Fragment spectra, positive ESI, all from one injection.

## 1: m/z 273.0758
s (over 33%)	147.0439 [C9H7O2+ (loss of C6H6O3)],153.0181 [C7H5O4+ (loss of C8H8O)],273.0753 [C15H13O5+ (precursor)]
m (8 to 33%)	154.1225,226.1800,254.1748
w (up to 8%)	100.0760,107.0495 [C7H7O+ (loss of C8H6O4)],119.0493 [C8H7O+ (loss of C7H6O4)],125.0962,137.0961,148.0473,154.0215,227.1829
Which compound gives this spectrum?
Ion C15H13O5+, likely [M+H]+ of C15H12O5; structure open. Estimated probability 0.98. RT 3.6 min.
Ranked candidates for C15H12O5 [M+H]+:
- naringenin, O=C1CC(c2ccc(O)cc2)Oc2cc(O)cc(O)c21, p=14%
- Naringenin chalcone, O=C(C=Cc1ccc(O)cc1)c1c(O)cc(O)cc1O, p=6%
- other, p=80%

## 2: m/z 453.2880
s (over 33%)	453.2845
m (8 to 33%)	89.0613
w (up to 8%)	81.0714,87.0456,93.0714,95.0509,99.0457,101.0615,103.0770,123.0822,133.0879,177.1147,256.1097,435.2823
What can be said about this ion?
Not annotated. RT 3.0 min.

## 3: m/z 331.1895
s (over 33%)	203.1064 [C13H15O2+ (loss of C7H12O2)],331.1897 [C20H27O4+ (precursor)]
m (8 to 33%)	137.0596 [C8H9O2+ (loss of C12H18O2)],167.0702 [C9H11O3+ (loss of C11H16O)],204.1098
w (up to 8%)	81.0704 [C6H9+],95.0858 [C7H11+],145.0646 [C10H9O+ (loss of C10H18O3)],149.0596 [C9H9O2+ (loss of C11H18O2)],171.0802 [C12H11O+ (loss of C8H16O3)],215.1065 [C14H15O2+ (loss of C6H12O2)],227.1428 [C16H19O+ (loss of C4H8O3)],285.1846 [C19H25O2+ (loss of CH2O2)],313.1804 [C20H25O3+ (loss of H2O)]
What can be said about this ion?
The ion is C20H27O4+. Estimated probability 1.00. RT 4.0 min.

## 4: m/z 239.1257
s (over 33%)	105.0337 [C7H5O+ (loss of C4H15NaO3)],163.0751,239.1251 [C11H20NaO4+ (precursor)]
m (8 to 33%)	89.0601 [C4H9O2+ (loss of C7H11NaO2)],93.0703 [C7H9+ (loss of C4H11NaO4)],95.0859 [C7H11+ (loss of C4H9NaO4)],107.0857 [C8H11+ (loss of C3H9NaO4)],209.1170,222.1521
w (up to 8%)	81.0703 [C6H9+ (loss of C5H11NaO4)],99.0454,109.1014 [C8H13+ (loss of C3H7NaO4)],121.1011 [C9H13+ (loss of C2H7NaO4)],123.0807 [C8H11O+ (loss of C3H9NaO3)]
Which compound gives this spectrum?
Ion C11H20NaO4+, likely [M+Na]+ of C11H20O4; structure open. This ion alone may not settle the call. Estimated probability 0.93. RT 4.0 min.

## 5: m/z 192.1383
s (over 33%)	119.0492 [C8H7O+ from *C(=O)c1cccc(C)c1],192.1380 [C12H18NO+ (precursor)]
m (8 to 33%)	120.0525
w (up to 8%)	91.0546 [C7H7+ from *c1cccc(C)c1],100.0760 [C5H10NO+ from *C(=O)N(CC)CC],105.0701,109.0650 [C7H9O+ (loss of C5H9N)],133.0647,133.1011,161.0595
Identity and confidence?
[M+H]+ of DEET (C12H17NO); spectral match. CCN(CC)C(=O)c1cccc(C)c1. Compound class: Benzenoids / Benzene and substituted derivatives. RT 3.9 min.

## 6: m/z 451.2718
s (over 33%)	451.2704 [C25H39O7+ (precursor)]
m (8 to 33%)	93.0703 [C7H9+],95.0858 [C7H11+],107.0857 [C8H11+],109.0649 [C7H9O+],109.1014 [C8H13+],123.0806 [C8H11O+],125.0960 [C8H13O+],165.0906 [C10H13O2+],193.1209,227.1270 [C12H19O4+],328.1073,351.2130,433.2569 [C25H37O6+ (loss of H2O)]
Which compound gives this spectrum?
The ion is C25H39O7+. Estimated probability 0.93. RT 4.1 min.

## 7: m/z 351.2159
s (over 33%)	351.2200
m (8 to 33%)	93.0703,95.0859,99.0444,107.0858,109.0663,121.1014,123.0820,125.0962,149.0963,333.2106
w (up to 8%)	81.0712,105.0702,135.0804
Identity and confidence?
Unassigned. RT 3.9 min.

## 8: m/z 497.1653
s (over 33%)	151.0389 [C8H7O3+]
m (8 to 33%)	89.0602 [C4H9O2+],152.0422,169.0493 [C8H9O4+],185.0807 [C9H13O4+]
w (up to 8%)	81.0340,107.0495,109.0288,125.0598 [C7H9O2+],133.0860,153.0545 [C8H9O3+],275.0909,295.0807 [C14H15O7+],313.0910
Which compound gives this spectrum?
The ion is C23H29O12+. Likely class: Tannins. Estimated probability 1.00. RT 3.0 min.

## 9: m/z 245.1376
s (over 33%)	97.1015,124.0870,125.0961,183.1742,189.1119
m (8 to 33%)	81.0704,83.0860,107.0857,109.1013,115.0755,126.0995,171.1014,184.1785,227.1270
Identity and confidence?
No confident match or formula. RT 4.1 min.

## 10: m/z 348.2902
s (over 33%)	91.0547 [C7H7+],348.2891 [C22H38NO2+ (precursor)]
m (8 to 33%)	256.2267 [C15H30NO2+ (loss of C7H8)]
w (up to 8%)	92.0580,93.0702 [C7H9+],95.0860 [C7H11+],99.0444 [C5H7O2+],109.0648 [C7H9O+],109.1015 [C8H13+],119.0853 [C9H11+],155.1066 [C9H15O2+ (loss of C13H23N)],173.1173,257.2299,331.1895
Which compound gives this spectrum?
Ion C22H38NO2+, likely [M]+ of C22H38NO2; structure open. Estimated probability 0.95. RT 4.2 min.
Ranked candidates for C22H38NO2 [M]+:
- C[N+](C)(CCCCCCCCCCCCC(=O)O)Cc1ccccc1 (in silico), p=19%
- other, p=81%

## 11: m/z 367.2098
s (over 33%)	251.1251 [C12H20NaO4+ (loss of C6H12O2)],367.2090 [C18H32NaO6+ (precursor)]
m (8 to 33%)	252.1286,293.1353 [C14H22NaO5+ (loss of C4H10O)],309.1668 [C15H26NaO5+ (loss of C3H6O)],349.1988 [C18H30NaO5+ (loss of H2O)]
w (up to 8%)	99.0444 [C5H7O2+],123.0420 [C5H8NaO2+],167.0678 [C7H12NaO3+],207.0998,265.1405 [C13H22NaO4+ (loss of C5H10O2)],291.1565 [C15H24NaO4+ (loss of C3H8O2)],310.1705,350.2020
What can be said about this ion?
The ion is C18H32NaO6+. This ion alone may not settle the call. Estimated probability 0.92. RT 3.0 min.

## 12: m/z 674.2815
s (over 33%)	181.0493 [C9H9O4+]
m (8 to 33%)	89.0601 [C4H9O2+],182.0527
w (up to 8%)	87.0445 [C4H7O2+],107.0494 [C7H7O+],133.0647,133.0858,140.0468,155.0701 [C8H11O3+],177.1117,199.0597 [C9H11O5+],325.0910,343.1018 [C15H19O9+]
Annotation?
Ion C34H44NO13+, likely [M+NH4]+ of C34H40O13; structure open. Likely class: Tannins. Estimated probability 0.99. RT 3.4 min.
Ranked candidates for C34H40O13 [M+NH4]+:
- COc1cc(C(=O)OCC2OC(OC(CCc3ccc(O)cc3)CC(=O)CCc3ccc(O)cc3)C(O)C(O)C2O)cc(OC)c1O (in silico), p=22%
- other, p=78%

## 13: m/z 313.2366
s (over 33%)	81.0704 [C6H9+],83.0860 [C6H11+],93.0703 [C7H9+],95.0859 [C7H11+],107.0858 [C8H11+],109.1014 [C8H13+],121.1012 [C9H13+ (loss of C9H20O4)],125.0961 [C8H13O+ (loss of C10H20O3)],135.1169 [C10H15+ (loss of C8H18O4)],139.1115 [C9H15O+ (loss of C9H18O3)],149.0596 [C9H9O2+ (loss of C9H24O2)],173.1192,277.2156 [C18H29O2+ (loss of 2 H2O)],295.2260 [C18H31O3+ (loss of H2O)]
Identity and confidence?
The ion is C18H33O4+. Estimated probability 1.00. RT 3.8 min.

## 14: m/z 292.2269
s (over 33%)	91.0546 [C7H7+],292.2266 [C18H30NO2+ (precursor)]
m (8 to 33%)	200.1643 [C11H22NO2+ (loss of C7H8)]
w (up to 8%)	92.0579,201.1676
Which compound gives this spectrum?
Ion C18H30NO2+, likely [M]+ of C18H30NO2; structure open. Likely class: Benzene and substituted derivatives. Estimated probability 0.95. RT 3.0 min.
Ranked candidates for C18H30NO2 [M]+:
- C[N+](C)(CCCCCCCCC(=O)O)Cc1ccccc1 (in silico), p=21%
- other, p=79%

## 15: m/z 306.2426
s (over 33%)	91.0546 [C7H7+],107.0494 [C7H7O+ (loss of C12H25NO)],131.0491 [C9H7O+ (loss of C10H25NO)],306.2422 [C19H32NO2+ (precursor)]
m (8 to 33%)	133.0647 [C9H9O+ (loss of C10H23NO)],159.0802 [C11H11O+ (loss of C8H21NO)],173.0958,187.1115,213.1271,214.1797 [C12H24NO2+ (loss of C7H8)]
w (up to 8%)	92.0579,147.0802 [C10H11O+ (loss of C9H21NO)],189.1271 [C13H17O+ (loss of C6H15NO)],215.1832
What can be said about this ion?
Ion C19H32NO2+, likely [M]+ of C19H32NO2; structure open. Estimated probability 0.92. RT 3.3 min.
Ranked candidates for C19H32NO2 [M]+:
- C[N+](C)(CCCCCCCCCC(=O)O)Cc1ccccc1 (in silico), p=14%
- other, p=86%

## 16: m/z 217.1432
s (over 33%)	135.1168 [C10H15+ (loss of CH6O4)],153.1272 [C10H17O+ (loss of CH2O2 + H2O)],217.1464
m (8 to 33%)	79.0548 [C6H7+ (loss of C5H14O4)],81.0704 [C6H9+ (loss of C5H12O4)],83.0861 [C6H11+ (loss of C5H10O4)],93.0703 [C7H9+ (loss of C4H12O4)],95.0859 [C7H11+ (loss of C4H10O4)],97.0652 [C6H9O+ (loss of C5H12O3)],107.0858 [C8H11+ (loss of C3H10O4)],109.1013 [C8H13+ (loss of C3H8O4)],121.1014 [C9H13+ (loss of C2H8O4)],136.1219,163.1118 [C11H15O+ (loss of 3 H2O)]
Which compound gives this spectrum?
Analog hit: Dodecanedioic acid | O=C(O)CCCCCCCCCCC(=O)O | [M+H]+ | delta -14.0157 | -CH2. Formula C11H20O4, [M+H]+. Likely change: one CH2 fewer (demethylated form or lower homolog). Treat the relationship as a lead only. RT 3.6 min.

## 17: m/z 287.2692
s (over 33%)	226.2162 [C14H28NO+ (loss of C2H7NO)]
m (8 to 33%)	83.0497 [C5H7O+],123.1169 [C9H15+ (loss of C7H20N2O2)],227.2196,270.2422 [C16H32NO2+ (loss of NH3)],287.2687 [C16H35N2O2+ (precursor)]
w (up to 8%)	81.0704 [C6H9+],82.0783,88.0761,93.0703,95.0860,124.1203,271.2455
Annotation?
Ion C16H35N2O2+, likely [M+H]+ of C16H34N2O2; structure open. Estimated probability 0.99. RT 4.2 min.
Ranked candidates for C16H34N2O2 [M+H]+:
- N-[2-(2-hydroxyethylamino)ethyl]dodecanamide, CCCCCCCCCCCC(=O)NCCNCCO, p=24%
- other, p=76%

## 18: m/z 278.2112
s (over 33%)	91.0546 [C7H7+ (loss of C10H21NO2)],278.2110 [C17H28NO2+ (precursor)]
m (8 to 33%)	186.1487 [C10H20NO2+ (loss of C7H8)]
w (up to 8%)	92.0579,97.1015,125.0961 [C8H13O+ (loss of C9H15NO)],149.0231,171.1014,187.1521,189.1118,227.1274,234.1349,245.1380
Identity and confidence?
Ion C17H28NO2+, likely [M]+ of C17H28NO2; structure open. Estimated probability 0.92. RT 2.6 min.
Ranked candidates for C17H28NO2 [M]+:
- C[N+](C)(CCCCCCCC(=O)O)Cc1ccccc1 (in silico), p=20%
- other, p=80%

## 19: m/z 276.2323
s (over 33%)	91.0546 [C7H7+ (loss of C11H23NO)],276.2317 [C18H30NO+ (precursor)]
m (8 to 33%)	184.1694 [C11H22NO+ (loss of C7H8)]
w (up to 8%)	81.0703,92.0579,93.0701,95.0857,107.0857,111.0806,119.0855,123.0803,151.0388,185.1727,232.1688 [C15H22NO+ (loss of C3H8)]
What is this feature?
Ion C18H30NO+, likely [M]+ of C18H30NO; structure open. Estimated probability 0.93. RT 3.2 min.
Ranked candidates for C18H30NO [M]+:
- CC(=O)CCCCCCC[N+](C)(C)Cc1ccccc1 (in silico), p=21%
- other, p=79%

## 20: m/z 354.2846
s (over 33%)	117.0911 [C6H13O2+],175.1327 [C9H19O3+ (loss of C8H21NO3)],309.2266 [C15H33O6+ (loss of C2H7N)]
m (8 to 33%)	87.0444 [C4H7O2+],89.0602 [C4H9O2+],99.0454,123.0428,133.0858,294.1245,310.1189,310.2306,325.1432
w (up to 8%)	95.0861 [C7H11+],109.0650 [C7H9O+]
Best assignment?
Ion C17H40NO6+, likely [M+NH4]+ of C17H36O6; structure open. Estimated probability 0.91. RT 2.9 min.
Ranked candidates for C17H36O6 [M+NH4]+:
- CCOCC(C)OCC(C)OCC(C)OCC(C)OCC(C)O, p=17%
- CCOC(C)COC(C)COC(C)COC(C)COC(C)CO, p=5%
- other, p=78%

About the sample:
Listed for the study as a whole: Homo sapiens, environmental samples
Acquired on: Orbitrap (Q-Exactive)
Preparation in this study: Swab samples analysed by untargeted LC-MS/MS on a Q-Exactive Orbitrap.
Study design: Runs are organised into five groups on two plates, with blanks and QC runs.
This injection: material: swab
